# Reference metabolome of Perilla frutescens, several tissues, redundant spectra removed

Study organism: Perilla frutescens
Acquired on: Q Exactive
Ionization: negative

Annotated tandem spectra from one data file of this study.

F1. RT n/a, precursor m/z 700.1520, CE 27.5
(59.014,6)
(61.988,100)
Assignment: The ion is best explained as C32H30NO17-.
Annotated peaks: 59.014 C2H3O2-

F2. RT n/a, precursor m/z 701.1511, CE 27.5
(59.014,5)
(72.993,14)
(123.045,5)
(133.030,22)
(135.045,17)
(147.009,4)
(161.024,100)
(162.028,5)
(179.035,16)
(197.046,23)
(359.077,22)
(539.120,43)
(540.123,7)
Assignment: Ion formula C36H29O15-; adduct and structure open.
Annotated peaks: 59.014 C2H3O2-; 72.993 C2HO3-; 123.045 C7H7O2-; 133.030 C8H5O2-; 135.045 C8H7O2-; 161.024 C9H5O3-; 179.035 C9H7O4-; 197.046 C9H9O5-; 359.077 C18H15O8-; 539.120 C27H23O12-

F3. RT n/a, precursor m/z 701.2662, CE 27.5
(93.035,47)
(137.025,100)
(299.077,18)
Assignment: Precursor ion composition C32H45O17-; no structure assigned.
Annotated peaks: 93.035 C6H5O-; 137.025 C7H5O3-; 299.077 C13H15O8-

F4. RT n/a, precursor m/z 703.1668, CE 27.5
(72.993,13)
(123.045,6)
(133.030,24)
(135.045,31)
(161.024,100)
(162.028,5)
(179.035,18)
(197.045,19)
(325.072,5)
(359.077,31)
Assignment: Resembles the [M-H]- spectrum of Sagerinic acid (O=C(O)C(Cc1ccc(O)c(O)c1)OC(=O)C1C(C(=O)OC(Cc2ccc(O)c(O)c2)C(=O)O)C(c2ccc(O)c(O)c2)C1c1ccc(O)c(O)c1, m/z 719.1618); the precursor differs by -O. 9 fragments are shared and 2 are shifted. Likely C36H32O15, observed as [M-H]-. Reads as one oxygen fewer (a deoxy form).
Annotated peaks: 72.993 C2HO3-; 123.045 C7H7O2-; 133.030 C8H5O2-; 135.045 C8H7O2-; 161.024 C9H5O3-; 179.035 C9H7O4-; 197.045 C9H9O5-; 325.072 C18H13O6-; 359.077 C18H15O8-

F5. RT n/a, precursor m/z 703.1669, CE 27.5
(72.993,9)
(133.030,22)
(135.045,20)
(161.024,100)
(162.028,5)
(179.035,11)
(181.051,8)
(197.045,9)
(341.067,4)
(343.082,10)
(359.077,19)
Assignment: Likely formula C36H32O15 ([M-H]-, ion C36H31O15-).
Annotated peaks: 72.993 C2HO3-; 133.030 C8H5O2-; 135.045 C8H7O2-; 161.024 C9H5O3-; 179.035 C9H7O4-; 181.051 C9H9O4-; 197.045 C9H9O5-; 341.067 C18H13O7-; 343.082 C18H15O7-; 359.077 C18H15O8-

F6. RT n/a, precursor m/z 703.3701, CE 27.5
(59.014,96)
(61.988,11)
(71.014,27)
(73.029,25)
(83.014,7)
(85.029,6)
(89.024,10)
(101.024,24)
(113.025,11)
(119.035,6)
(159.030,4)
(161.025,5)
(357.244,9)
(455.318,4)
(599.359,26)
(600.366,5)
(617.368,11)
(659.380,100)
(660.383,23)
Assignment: Ion formula C38H55O12-; adduct and structure open.
Annotated peaks: 59.014 C2H3O2-; 71.014 C3H3O2-; 73.029 C3H5O2-; 83.014 C4H3O2-; 85.029 C4H5O2-; 89.024 C3H5O3-; 101.024 C4H5O3-; 113.025 C5H5O3-; 119.035 C4H7O4-; 159.030 C6H7O5-; 161.025 C9H5O3-; 357.244 C23H33O3-; 455.318 C29H43O4-; 599.359 C35H51O8-; 659.380 C37H55O10- (loss of CO2)

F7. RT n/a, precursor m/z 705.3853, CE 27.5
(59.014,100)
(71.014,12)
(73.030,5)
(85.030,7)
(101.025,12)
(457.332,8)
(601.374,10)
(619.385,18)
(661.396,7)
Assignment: Likely formula C38H58O12 ([M-H]-, ion C38H57O12-). Likely class: Prenol lipids.
Annotated peaks: 59.014 C2H3O2-; 71.014 C3H3O2-; 73.030 C3H5O2-; 85.030 C4H5O2-; 101.025 C4H5O3-; 661.396 C37H57O10- (loss of CO2)

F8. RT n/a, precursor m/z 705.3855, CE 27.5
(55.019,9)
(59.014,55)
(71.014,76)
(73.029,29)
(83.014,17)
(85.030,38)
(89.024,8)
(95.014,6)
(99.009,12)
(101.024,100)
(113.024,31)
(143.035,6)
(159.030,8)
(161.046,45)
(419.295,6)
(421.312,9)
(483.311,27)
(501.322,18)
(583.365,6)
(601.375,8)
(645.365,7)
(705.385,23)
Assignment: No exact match. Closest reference: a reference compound, CC(=O)OC1CC2(C)C3CC=C4C(CC(OC5OC(CO)C(O)C(O)C5O)C(O)C4(C)C)C3(C)CCC2(C)C1C(C)(O)C(=O)CCC(C)(C)O ([M-H]- 709.4169), shifted by -4.0313 (-H4). 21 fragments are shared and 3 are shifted. That gives C38H58O12 ([M-H]-). Suggests four fewer hydrogens (two more double bonds or rings). The link is tentative.
Annotated peaks: 55.019 C3H3O-; 59.014 C2H3O2-; 71.014 C3H3O2-; 73.029 C3H5O2-; 83.014 C4H3O2-; 85.030 C4H5O2-; 89.024 C3H5O3-; 95.014 C5H3O2-; 99.009 C4H3O3-; 101.024 C4H5O3-; 113.024 C5H5O3-; 143.035 C6H7O4-; 159.030 C6H7O5-; 161.046 C6H9O5-; 483.311 C30H43O5-; 645.365 C36H53O10- (loss of C2H4O2); 705.385 C38H57O12- (precursor)

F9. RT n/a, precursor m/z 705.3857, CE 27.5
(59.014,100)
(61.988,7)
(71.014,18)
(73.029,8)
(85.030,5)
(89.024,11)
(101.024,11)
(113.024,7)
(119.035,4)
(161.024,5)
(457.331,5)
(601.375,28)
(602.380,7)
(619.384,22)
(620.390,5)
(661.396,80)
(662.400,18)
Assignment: Likely formula C38H58O12 ([M-H]-, ion C38H57O12-). Likely class: Prenol lipids.
Annotated peaks: 59.014 C2H3O2-; 71.014 C3H3O2-; 73.029 C3H5O2-; 85.030 C4H5O2-; 89.024 C3H5O3-; 101.024 C4H5O3-; 113.024 C5H5O3-; 119.035 C4H7O4-; 161.024 C9H5O3-; 601.375 C35H53O8-; 661.396 C37H57O10- (loss of CO2)

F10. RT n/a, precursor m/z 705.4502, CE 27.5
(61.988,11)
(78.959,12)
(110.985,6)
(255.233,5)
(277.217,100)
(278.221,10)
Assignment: Ion formula C40H66O8P-; adduct and structure open. Likely class: Glycerophospholipids.
Annotated peaks: 78.959 O3P-; 110.985 CH4O4P-; 255.233 C16H31O2-; 277.217 C18H29O2-

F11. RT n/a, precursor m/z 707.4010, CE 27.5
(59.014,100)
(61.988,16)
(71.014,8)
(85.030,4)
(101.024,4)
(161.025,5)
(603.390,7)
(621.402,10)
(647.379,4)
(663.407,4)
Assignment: Ion formula C38H59O12-; adduct and structure open.
Annotated peaks: 59.014 C2H3O2-; 71.014 C3H3O2-; 85.030 C4H5O2-; 101.024 C4H5O3-; 161.025 C9H5O3-; 603.390 C35H55O8-; 621.402 C35H57O9- (loss of C3H2O3)

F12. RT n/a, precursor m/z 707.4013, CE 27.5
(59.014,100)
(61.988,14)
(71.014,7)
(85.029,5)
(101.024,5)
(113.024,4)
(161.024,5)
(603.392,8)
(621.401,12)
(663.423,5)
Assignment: Ion formula C38H59O12-; adduct and structure open.
Annotated peaks: 59.014 C2H3O2-; 71.014 C3H3O2-; 85.029 C4H5O2-; 101.024 C4H5O3-; 113.024 C5H5O3-; 161.024 C9H5O3-; 603.392 C35H55O8-; 621.401 C35H57O9- (loss of C3H2O3)

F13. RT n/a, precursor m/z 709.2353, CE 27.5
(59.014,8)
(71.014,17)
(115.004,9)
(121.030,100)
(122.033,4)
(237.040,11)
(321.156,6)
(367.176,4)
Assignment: Best ion formula, uncertain: C33H41O17-.
Annotated peaks: 59.014 C2H3O2-; 71.014 C3H3O2-; 115.004 C4H3O4-; 121.030 C7H5O2-; 237.040 C11H9O6-; 321.156 C14H25O8-; 367.176 C19H27O7-

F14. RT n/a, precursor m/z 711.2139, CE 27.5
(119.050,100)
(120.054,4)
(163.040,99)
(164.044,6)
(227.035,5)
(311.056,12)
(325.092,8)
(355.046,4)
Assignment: Ion formula C32H39O18-; adduct and structure open.
Annotated peaks: 119.050 C8H7O-; 163.040 C9H7O3-; 227.035 C13H7O4-; 311.056 C17H11O6-; 355.046 C18H11O8-

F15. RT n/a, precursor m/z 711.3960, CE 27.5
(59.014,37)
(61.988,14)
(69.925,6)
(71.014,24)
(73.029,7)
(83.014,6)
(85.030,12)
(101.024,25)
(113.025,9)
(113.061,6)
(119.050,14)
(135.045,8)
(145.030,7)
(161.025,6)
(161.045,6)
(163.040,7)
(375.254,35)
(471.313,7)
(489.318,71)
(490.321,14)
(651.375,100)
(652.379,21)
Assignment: Ion formula C37H59O13-; adduct and structure open.
Annotated peaks: 59.014 C2H3O2-; 71.014 C3H3O2-; 73.029 C3H5O2-; 83.014 C4H3O2-; 85.030 C4H5O2-; 101.024 C4H5O3-; 113.025 C5H5O3-; 113.061 C6H9O2-; 119.050 C8H7O-; 135.045 C8H7O2-; 145.030 C9H5O2-; 161.025 C9H5O3-; 161.045 C6H9O5-; 163.040 C9H7O3-; 375.254 C23H35O4-; 471.313 C29H43O5-; 651.375 C35H55O11- (loss of C2H4O2)

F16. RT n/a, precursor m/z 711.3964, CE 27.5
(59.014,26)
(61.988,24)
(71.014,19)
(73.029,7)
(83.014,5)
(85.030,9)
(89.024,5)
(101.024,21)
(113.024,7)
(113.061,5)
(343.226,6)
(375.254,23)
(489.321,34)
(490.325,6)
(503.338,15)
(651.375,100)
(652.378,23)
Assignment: Ion formula C37H59O13-; adduct and structure open.
Annotated peaks: 59.014 C2H3O2-; 71.014 C3H3O2-; 73.029 C3H5O2-; 83.014 C4H3O2-; 85.030 C4H5O2-; 89.024 C3H5O3-; 101.024 C4H5O3-; 113.024 C5H5O3-; 113.061 C6H9O2-; 503.338 C30H47O6-; 651.375 C35H55O11- (loss of C2H4O2)

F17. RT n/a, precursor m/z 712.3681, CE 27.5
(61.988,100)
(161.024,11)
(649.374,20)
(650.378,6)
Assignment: Unassigned.

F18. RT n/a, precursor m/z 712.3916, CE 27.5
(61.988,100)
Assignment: Not annotated.

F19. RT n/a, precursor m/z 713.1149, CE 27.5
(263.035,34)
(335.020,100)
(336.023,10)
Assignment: Likely formula C36H26O16 ([M-H]-, ion C36H25O16-). Likely class: Benzopyrans.
Possible structures for C36H26O16 [M-H]- (probability): O=C(OC(Cc1ccc(O)c(O)c1)C(=O)O)c1cc2ccc(O)c3c2c(c1C(=O)OC(Cc1ccc(O)c(O)c1)C(=O)O)-c1cc(O)c(O)cc1O3 0.06; O=C(OC(Cc1ccc(O)c(O)c1)C(=O)O)c1cc2ccc(O)c3c2c(c1C(=O)OC(Cc1ccc(O)c(O)c1)C(=O)O)-c1ccc(O)c(O)c1O3 0.05; other 0.89

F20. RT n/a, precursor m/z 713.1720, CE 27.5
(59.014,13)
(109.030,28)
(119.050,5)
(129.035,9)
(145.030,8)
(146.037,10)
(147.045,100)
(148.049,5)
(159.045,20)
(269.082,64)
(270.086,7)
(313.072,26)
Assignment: Best ion formula, uncertain: C34H33O17-.
Annotated peaks: 59.014 C2H3O2-; 109.030 C6H5O2-; 119.050 C8H7O-; 129.035 C9H5O-; 145.030 C9H5O2-; 147.045 C9H7O2-; 159.045 C10H7O2-; 269.082 C16H13O4-; 313.072 C17H13O6-
